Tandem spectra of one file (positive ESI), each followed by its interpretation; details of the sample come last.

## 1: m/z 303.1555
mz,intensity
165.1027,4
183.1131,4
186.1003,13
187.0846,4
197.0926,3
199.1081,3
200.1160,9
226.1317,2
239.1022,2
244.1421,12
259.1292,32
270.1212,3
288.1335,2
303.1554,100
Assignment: [M+H]+ of C13H22N2O6; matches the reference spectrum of OCC1(O)CC(=NC)C(OC)=C(NC(C(=O)O)C(C)O)C1. RT 0.8 min.
Peak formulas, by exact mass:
- m/z 303.1554 C13H23N2O6+ (precursor)
- m/z 259.1292 C11H19N2O5+ (loss of C2H4O)
- m/z 239.1022 C11H15N2O4+ (loss of C2H8O2)
- m/z 199.1081 C9H15N2O3+ (piece *NC1=C(OC)C(=NC)CC(O)(CO)C1)
- m/z 197.0926 C9H13N2O3+
- m/z 183.1131 C9H15N2O2+
- m/z 165.1027 C9H13N2O+

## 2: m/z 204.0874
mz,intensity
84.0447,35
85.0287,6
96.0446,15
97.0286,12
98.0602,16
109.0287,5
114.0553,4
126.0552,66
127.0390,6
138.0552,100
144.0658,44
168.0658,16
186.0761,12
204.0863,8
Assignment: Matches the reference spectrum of N-acetylglucosamine. Formula C8H15NO6, ion [M+H-H2O]+, structure N(C(C)=O)C1C(O)OC(CO)C(O)C1O. The isomer N-Acetyl-D-Mannosamine (CC(=O)NC(C=O)C(O)C(O)C(O)CO) fits about as well. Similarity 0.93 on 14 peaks. RT 0.9 min.
Peak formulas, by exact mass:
- m/z 204.0863 C8H14NO5+ (precursor)
- m/z 186.0761 C8H12NO4+ (loss of H2O)
- m/z 168.0658 C8H10NO3+ (loss of 2 H2O)
- m/z 144.0658 C6H10NO3+ (loss of C2H4O2)
- m/z 138.0552 C7H8NO2+ (loss of CH6O3)
- m/z 127.0390 C6H7O3+ (loss of C2H7NO2)
- m/z 126.0552 C6H8NO2+ (loss of C2H6O3)
- m/z 114.0553 C5H8NO2+ (loss of C3H6O3)
- m/z 109.0287 C6H5O2+ (loss of C2H9NO3)
- m/z 98.0602 C5H8NO+
- m/z 97.0286 C5H5O2+
- m/z 96.0446 C5H6NO+
- m/z 84.0447 C4H6NO+

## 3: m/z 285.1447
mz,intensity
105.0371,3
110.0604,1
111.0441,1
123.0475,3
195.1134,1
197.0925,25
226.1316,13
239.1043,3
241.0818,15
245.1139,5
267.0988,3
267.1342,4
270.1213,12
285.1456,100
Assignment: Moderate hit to Palythene, CC=CNC1=C(OC)C(=NCC(=O)O)CC(O)(CO)C1; C13H20N2O5 as [M+H]+. The formula is firmer than the structure. Could also be CCC=NC1=C(OC)C(=NCC(=O)O)CC(O)(CO)C1. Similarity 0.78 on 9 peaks. RT 1.4 min.
Peak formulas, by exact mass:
- m/z 285.1456 C13H21N2O5+ (precursor)
- m/z 270.1213 C12H18N2O5+•
- m/z 267.1342 C13H19N2O4+ (loss of H2O)
- m/z 241.0818 C10H13N2O5+ (loss of C3H8)
- m/z 226.1316 C11H18N2O3+•
- m/z 197.0925 C9H13N2O3+ (loss of C4H8O2)
- m/z 195.1134 C10H15N2O2+ (loss of C3H6O3)

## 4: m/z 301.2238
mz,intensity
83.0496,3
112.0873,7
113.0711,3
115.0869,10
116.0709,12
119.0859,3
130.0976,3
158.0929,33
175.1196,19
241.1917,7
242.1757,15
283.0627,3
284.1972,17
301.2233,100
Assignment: [M+H]+ of C14H28N4O3; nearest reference CCCCCCCC(=O)NC(CCCNC(=N)N)C(=O)O, or a close isomer. RT 5.4 min.
Peak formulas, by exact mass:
- m/z 301.2233 C14H29N4O3+ (precursor)
- m/z 284.1972 C14H26N3O3+ (loss of NH3)
- m/z 242.1757 C13H24NO3+ (loss of CH5N3)
- m/z 241.1917 C13H25N2O2+ (loss of CH4N2O)
- m/z 175.1196 C6H15N4O2+
- m/z 158.0929 C6H12N3O2+
- m/z 130.0976 C5H12N3O+
- m/z 116.0709 C5H10NO2+
- m/z 115.0869 C5H11N2O+
- m/z 113.0711 C5H9N2O+
- m/z 112.0873 C5H10N3+

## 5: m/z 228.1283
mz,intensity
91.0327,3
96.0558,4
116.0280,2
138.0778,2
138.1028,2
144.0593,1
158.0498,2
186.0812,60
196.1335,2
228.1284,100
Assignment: Putatively Ametryn (C9H17N5S, [M+H]+): CCNc1nc(NC(C)C)nc(SC)n1. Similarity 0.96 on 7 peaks. RT 6.3 min.
Peak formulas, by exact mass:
- m/z 228.1284 C9H18N5S+ (precursor)
- m/z 186.0812 C6H12N5S+ (loss of C3H6)
- m/z 144.0593 C5H10N3S+ (loss of C4H8N2)
- m/z 138.1028 C7H12N3+ (loss of C2H6N2S)
- m/z 138.0778 C5H8N5+ (loss of C4H10S)
- m/z 116.0280 C3H6N3S+
- m/z 96.0558 C4H6N3+
- m/z 91.0327 C2H7N2S+

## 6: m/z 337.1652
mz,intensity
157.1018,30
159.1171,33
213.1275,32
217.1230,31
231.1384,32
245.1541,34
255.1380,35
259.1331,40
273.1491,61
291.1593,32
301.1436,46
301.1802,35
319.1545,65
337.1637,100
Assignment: Unassigned. RT 6.4 min.

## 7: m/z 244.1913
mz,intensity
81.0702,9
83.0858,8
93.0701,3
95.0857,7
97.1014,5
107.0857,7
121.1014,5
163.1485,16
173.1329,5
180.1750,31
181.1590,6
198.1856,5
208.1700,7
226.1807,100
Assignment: [M+H]+ of N-Undecanoylglycine (C13H25NO3); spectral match. CCCCCCCCCCC(=O)NCC(=O)O Chain, branch and double-bond positions are not determined. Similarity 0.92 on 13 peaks. RT 7.4 min.
Peak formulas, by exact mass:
- m/z 226.1807 C13H24NO2+ (loss of H2O)
- m/z 198.1856 C12H24NO+ (loss of CH2O2)
- m/z 181.1590 C12H21O+ (loss of CH5NO2)
- m/z 180.1750 C12H22N+ (loss of CH2O2 + H2O)
- m/z 173.1329 C13H17+ (loss of H9NO3)
- m/z 163.1485 C12H19+ (loss of CH7NO3)
- m/z 121.1014 C9H13+
- m/z 107.0857 C8H11+
- m/z 97.1014 C7H13+
- m/z 95.0857 C7H11+
- m/z 83.0858 C6H11+
- m/z 81.0702 C6H9+

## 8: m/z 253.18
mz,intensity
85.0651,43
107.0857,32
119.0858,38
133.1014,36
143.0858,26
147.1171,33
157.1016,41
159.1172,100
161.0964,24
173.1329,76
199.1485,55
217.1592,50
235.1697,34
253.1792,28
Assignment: Formula C15H24O3, ion [M+H]+. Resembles ilicic acid (C=C(C(=O)O)C1CCC2(C)CCCC(C)(O)C2C1) but not peak for peak; possibly an isomer. RT 7.9 min.
Peak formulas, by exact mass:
- m/z 253.1792 C15H25O3+ (precursor)
- m/z 235.1697 C15H23O2+ (loss of H2O)
- m/z 217.1592 C15H21O+ (loss of 2 H2O)
- m/z 199.1485 C15H19+ (loss of 3 H2O)
- m/z 173.1329 C13H17+ (loss of C2H8O3)
- m/z 159.1172 C12H15+ (loss of C3H10O3)
- m/z 157.1016 C12H13+ (loss of C3H12O3)
- m/z 147.1171 C11H15+
- m/z 133.1014 C10H13+
- m/z 119.0858 C9H11+
- m/z 107.0857 C8H11+
- m/z 85.0651 C5H9O+

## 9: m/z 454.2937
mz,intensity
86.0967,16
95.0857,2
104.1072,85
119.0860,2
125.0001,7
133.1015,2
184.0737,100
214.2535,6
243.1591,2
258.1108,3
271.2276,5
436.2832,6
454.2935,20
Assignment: LPC 13:0, C21H44NO7P, [M+H]+; lysophosphatidylcholine by its class-specific fragments. RT 9.2 min.
Peak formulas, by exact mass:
- m/z 454.2935 C21H45NO7P+ (precursor)
- m/z 436.2832 C21H43NO6P+ (loss of H2O)
- m/z 271.2276 C16H31O3+
- m/z 214.2535 C14H32N+
- m/z 184.0737 C5H15NO4P+
- m/z 125.0001 C2H6O4P+
- m/z 104.1072 C5H14NO+
- m/z 86.0967 C5H12N+

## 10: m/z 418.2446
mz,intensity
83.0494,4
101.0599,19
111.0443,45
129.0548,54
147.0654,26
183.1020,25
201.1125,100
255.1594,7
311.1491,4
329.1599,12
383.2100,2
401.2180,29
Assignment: C20H32O8, [M+NH4]+: (AA-BD)2 cylic or an isomer (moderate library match). O=C1CCCCC(=O)OCCCCOC(=O)CCCCC(=O)OCCCCO1. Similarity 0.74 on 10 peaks. RT 9.5 min.
Peak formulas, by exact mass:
- m/z 401.2180 C20H33O8+ (loss of NH3)
- m/z 255.1594 C14H23O4+
- m/z 201.1125 C10H17O4+
- m/z 183.1020 C10H15O3+
- m/z 147.0654 C6H11O4+
- m/z 129.0548 C6H9O3+
- m/z 111.0443 C6H7O2+
- m/z 101.0599 C5H9O2+
- m/z 83.0494 C5H7O+

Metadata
Source given for the study: environmental samples
Mass spectrometer: Q Exactive
Study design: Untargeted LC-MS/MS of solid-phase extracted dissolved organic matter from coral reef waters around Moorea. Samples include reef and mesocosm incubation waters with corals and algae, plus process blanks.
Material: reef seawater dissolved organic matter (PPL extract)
Extract: solid-phase extraction (PPL)
Setting: coral reef, Moorea
Title: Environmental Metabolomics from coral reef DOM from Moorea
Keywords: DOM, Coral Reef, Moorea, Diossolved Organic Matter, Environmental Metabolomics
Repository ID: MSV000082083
